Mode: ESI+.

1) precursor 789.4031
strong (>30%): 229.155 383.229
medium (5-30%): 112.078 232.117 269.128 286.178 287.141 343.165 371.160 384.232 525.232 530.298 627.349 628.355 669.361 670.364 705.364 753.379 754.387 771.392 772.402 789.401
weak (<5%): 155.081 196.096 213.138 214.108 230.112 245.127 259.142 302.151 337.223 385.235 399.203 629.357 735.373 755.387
C38H57N6O12+; most likely C38H56N6O12 as [M+H]+. No structure assigned. Confidence 0.92. Elutes at 228 s.
Peak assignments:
789.401 = C38H57N6O12+ (precursor)
771.392 = C38H55N6O11+ (loss of H2O)
753.379 = C38H53N6O10+ (loss of 2 H2O)
735.373 = C38H51N6O9+ (loss of 3 H2O)
627.349 = C32H47N6O7+ (loss of C6H10O5)
269.128 = C16H17N2O2+
229.155 = C11H21N2O3+

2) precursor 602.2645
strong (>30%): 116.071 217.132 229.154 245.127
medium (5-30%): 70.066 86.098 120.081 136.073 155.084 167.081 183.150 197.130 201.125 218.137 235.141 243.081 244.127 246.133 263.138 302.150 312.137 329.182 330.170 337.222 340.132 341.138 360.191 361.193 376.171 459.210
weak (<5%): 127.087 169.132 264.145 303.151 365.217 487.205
C29H40N5O7S+; most likely C29H39N5O7S as [M+H]+. No structure assigned. Confidence 0.97. Elutes at 227 s.
Peak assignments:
340.132 = C15H22N3O4S+
263.138 = C14H19N2O3+
235.141 = C8H19N4O4+
229.154 = C11H21N2O3+
197.130 = C10H17N2O2+
183.150 = C10H19N2O+
167.081 = C8H11N2O2+
155.084 = C12H11+
127.087 = C6H11N2O+
120.081 = C8H10N+
116.071 = C5H10NO2+
70.066 = C4H8N+
Ranked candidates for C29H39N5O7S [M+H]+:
CSCCC(NC(=O)C1CCC(=O)N1)C(=O)N1CCCC1C(=O)NC(Cc1ccccc1)C(=O)N1CCCC1C(=O)O (in silico) (0.15)
something else (0.85)

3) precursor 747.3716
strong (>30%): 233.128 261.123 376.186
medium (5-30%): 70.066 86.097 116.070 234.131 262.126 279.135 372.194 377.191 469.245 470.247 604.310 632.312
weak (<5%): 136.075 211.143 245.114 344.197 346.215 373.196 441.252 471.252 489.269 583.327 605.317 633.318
C39H51N6O9+; most likely C39H50N6O9 as [M+H]+. No structure assigned. Confidence 0.96. Elutes at 246 s.
Peak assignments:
632.312 = C34H42N5O7+ (loss of C5H9NO2)
604.310 = C33H42N5O6+ (loss of C6H9NO3)
376.186 = C19H26N3O5+
261.123 = C14H17N2O3+
233.128 = C13H17N2O2+
116.070 = C5H10NO2+
86.097 = C5H12N+
70.066 = C4H8N+

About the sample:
Acquired on: impact
Run type: medium control
Setting: static 24-well plate, 37 C
Medium: LB
Time: 72 h
Title: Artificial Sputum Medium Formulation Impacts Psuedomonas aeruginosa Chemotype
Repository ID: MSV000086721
